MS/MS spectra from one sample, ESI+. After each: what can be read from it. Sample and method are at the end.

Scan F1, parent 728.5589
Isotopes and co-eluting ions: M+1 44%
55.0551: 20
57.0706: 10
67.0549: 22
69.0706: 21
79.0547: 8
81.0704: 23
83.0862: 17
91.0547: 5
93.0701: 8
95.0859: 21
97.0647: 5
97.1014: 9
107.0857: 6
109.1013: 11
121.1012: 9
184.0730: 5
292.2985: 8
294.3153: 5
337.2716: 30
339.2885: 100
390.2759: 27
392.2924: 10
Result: Likely formula C41H78NO7P ([M+H]+, ion C41H79NO7P+). Likely class: Glycerophospholipids. Elutes at 11.2 min. CE 40.

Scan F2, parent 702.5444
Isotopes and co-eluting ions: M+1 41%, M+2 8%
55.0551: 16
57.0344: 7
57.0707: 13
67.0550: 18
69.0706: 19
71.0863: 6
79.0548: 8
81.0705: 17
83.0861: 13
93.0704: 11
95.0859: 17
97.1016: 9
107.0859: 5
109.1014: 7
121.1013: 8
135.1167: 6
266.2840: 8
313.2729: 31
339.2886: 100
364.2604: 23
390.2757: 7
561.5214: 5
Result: Composition C39H77NO7P+; not identified further. Likely class: Glycerophospholipids. Elutes at 11.1 min. CE 40.

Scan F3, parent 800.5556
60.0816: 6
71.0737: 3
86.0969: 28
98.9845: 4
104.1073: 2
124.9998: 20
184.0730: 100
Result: Composition C45H80NNaO7P+; not identified further. Likely class: Glycerophospholipids. Another ion of the same compound would help confirm this. Elutes at 11.2 min. CE 40.

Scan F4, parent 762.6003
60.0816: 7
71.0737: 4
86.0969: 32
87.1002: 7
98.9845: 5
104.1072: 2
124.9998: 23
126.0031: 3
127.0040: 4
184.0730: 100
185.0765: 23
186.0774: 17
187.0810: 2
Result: Lipid PC 34:0 (C42H84NO8P, [M+H]+); chains and positions are not fixed. Elutes at 11.2 min. CE 40.

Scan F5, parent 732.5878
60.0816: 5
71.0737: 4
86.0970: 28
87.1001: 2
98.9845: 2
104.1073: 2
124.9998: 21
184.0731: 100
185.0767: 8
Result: Lipid PC O-33:1 (C41H82NO7P, [M+H]+); chains and positions are not fixed. Elutes at 9.1 min. CE 40.

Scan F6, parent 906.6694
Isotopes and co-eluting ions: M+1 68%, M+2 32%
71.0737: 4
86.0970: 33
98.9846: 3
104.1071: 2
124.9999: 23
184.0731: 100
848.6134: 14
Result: No confident match or formula. Elutes at 9.8 min. CE 40.

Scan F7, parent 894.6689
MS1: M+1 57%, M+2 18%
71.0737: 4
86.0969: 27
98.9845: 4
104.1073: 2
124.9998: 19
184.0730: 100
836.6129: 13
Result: Not annotated. Elutes at 10.1 min. CE 40.

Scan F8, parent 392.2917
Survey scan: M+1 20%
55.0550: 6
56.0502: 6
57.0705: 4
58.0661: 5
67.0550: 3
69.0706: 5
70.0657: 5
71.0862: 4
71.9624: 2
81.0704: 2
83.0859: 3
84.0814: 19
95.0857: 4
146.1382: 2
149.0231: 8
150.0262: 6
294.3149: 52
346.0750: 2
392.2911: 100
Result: Composition C20H43NO4P+; not identified further. Elutes at 10.3 min. CE 40.

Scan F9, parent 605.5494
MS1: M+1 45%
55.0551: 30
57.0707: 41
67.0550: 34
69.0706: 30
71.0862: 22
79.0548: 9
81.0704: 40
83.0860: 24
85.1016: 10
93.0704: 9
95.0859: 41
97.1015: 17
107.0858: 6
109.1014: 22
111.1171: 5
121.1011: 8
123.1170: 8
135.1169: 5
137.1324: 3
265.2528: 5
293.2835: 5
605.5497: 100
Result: Composition C39H73O4+; not identified further. Likely class: Glycerolipids. Elutes at 9.2 min. CE 40.

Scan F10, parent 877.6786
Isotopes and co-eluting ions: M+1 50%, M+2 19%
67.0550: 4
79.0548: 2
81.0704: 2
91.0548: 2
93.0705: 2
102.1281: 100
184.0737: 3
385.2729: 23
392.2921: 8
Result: No annotation. Elutes at 10.2 min. CE 40.

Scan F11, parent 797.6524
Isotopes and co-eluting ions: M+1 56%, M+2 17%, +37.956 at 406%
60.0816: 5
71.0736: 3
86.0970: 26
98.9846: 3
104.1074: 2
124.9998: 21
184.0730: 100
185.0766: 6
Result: Composition C46H90N2O6P+; not identified further. Likely class: Sphingolipids. Elutes at 10.2 min. CE 40.

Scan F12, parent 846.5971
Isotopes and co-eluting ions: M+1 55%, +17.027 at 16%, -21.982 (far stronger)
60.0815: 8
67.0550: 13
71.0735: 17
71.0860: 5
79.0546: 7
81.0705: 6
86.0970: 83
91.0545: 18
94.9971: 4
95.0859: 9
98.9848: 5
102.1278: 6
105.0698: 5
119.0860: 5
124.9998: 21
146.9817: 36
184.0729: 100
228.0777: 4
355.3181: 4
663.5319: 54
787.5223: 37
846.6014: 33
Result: Composition C47H86NNaO8P+; not identified further. Likely class: Glycerophospholipids. Elutes at 10.6 min. CE 40.

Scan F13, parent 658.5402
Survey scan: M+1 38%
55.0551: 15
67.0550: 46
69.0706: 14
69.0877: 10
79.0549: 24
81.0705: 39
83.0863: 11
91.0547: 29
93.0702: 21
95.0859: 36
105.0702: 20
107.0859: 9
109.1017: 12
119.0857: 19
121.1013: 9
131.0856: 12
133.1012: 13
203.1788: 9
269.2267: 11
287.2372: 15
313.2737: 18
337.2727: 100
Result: diacylglycerol; DG 18:2_20:4; C41H68O5; [M+NH4]+. Elutes at 9.3 min. CE 40.

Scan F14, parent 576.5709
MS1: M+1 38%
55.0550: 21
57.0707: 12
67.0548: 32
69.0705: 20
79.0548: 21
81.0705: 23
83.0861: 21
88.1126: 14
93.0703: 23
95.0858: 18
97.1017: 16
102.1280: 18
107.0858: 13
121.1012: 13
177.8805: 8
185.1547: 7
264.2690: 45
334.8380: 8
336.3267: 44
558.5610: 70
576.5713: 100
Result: ceramide; Cer 18:1;O2/20:0; C38H75NO3; [M+H-H2O]+. Elutes at 11.3 min. CE 40.

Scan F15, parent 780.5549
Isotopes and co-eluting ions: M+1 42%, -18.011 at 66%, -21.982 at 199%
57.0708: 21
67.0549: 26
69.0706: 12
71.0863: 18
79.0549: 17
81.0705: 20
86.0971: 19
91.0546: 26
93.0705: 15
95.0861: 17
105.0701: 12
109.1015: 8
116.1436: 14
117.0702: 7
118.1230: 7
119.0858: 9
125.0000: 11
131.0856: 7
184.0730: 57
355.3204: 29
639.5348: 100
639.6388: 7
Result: Composition C42H80NNaO8P+; not identified further. Likely class: Glycerophospholipids. Another ion of the same compound would help confirm this. Elutes at 9.4 min. CE 40.

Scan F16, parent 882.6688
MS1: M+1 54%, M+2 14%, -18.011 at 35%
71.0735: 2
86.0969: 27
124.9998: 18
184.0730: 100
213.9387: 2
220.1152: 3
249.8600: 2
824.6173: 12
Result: Unknown. Elutes at 10.6 min. CE 40.

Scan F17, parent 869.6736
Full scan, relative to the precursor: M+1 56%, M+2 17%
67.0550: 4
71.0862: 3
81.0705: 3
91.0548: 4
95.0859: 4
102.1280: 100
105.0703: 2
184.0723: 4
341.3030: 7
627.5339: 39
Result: Not annotated. Elutes at 9.7 min. CE 40.

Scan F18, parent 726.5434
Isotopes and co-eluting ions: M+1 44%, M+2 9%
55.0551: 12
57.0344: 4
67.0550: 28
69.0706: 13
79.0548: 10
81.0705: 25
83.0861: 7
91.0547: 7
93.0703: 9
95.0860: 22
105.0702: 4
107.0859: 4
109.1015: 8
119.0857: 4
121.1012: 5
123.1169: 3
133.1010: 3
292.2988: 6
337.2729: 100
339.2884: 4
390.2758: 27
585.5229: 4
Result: Composition C41H77NO7P+; not identified further. Likely class: Glycerophospholipids. Elutes at 9.0 min. CE 40.

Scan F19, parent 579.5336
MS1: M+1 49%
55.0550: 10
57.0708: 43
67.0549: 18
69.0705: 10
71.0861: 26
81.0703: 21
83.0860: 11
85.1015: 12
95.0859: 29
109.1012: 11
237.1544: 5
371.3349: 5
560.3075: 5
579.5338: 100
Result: Composition C37H71O4+; not identified further. Likely class: Glycerolipids. Elutes at 9.2 min. CE 40.

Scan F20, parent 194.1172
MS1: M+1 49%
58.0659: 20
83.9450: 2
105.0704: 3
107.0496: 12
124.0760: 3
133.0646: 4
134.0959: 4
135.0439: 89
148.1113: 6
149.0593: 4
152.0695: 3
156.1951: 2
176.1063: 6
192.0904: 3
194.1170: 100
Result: Not annotated. Elutes at 11.2 min. CE 40.

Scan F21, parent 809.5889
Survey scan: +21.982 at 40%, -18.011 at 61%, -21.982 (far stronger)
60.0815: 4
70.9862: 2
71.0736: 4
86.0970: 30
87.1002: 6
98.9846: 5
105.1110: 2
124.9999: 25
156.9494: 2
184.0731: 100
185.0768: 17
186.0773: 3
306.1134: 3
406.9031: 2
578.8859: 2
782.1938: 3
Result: No annotation. Elutes at 9.0 min. CE 40.

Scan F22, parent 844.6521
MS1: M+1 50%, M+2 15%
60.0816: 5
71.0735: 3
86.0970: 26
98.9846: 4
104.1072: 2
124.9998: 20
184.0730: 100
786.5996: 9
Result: No confident match or formula. Elutes at 9.4 min. CE 40.

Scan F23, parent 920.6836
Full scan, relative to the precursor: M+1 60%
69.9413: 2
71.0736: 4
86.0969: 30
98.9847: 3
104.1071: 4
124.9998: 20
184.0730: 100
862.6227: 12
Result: No annotation. Elutes at 11.2 min. CE 40.

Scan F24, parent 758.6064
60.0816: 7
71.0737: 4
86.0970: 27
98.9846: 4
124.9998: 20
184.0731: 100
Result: Likely formula C43H84NO7P ([M+H]+, ion C43H85NO7P+). Likely class: Glycerophospholipids. Elutes at 9.8 min. CE 40.

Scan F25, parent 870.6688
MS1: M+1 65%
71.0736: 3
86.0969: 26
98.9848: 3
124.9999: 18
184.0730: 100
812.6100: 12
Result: No annotation. Elutes at 10.3 min. CE 40.

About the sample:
Sample origin: Mus musculus
Mass spectrometer: Thermo Q Exactive Plus Orbitrap
Study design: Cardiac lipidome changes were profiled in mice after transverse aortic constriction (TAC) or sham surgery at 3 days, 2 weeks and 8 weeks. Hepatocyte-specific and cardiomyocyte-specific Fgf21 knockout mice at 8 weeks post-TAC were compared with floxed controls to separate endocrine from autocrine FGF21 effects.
Time: 2 weeks post-surgery
Genotype: Fgf21 floxed control (wild type)
Treatment: sham surgery (control)
Material: heart
Method: positive ion mode, reversed phase C18
Title: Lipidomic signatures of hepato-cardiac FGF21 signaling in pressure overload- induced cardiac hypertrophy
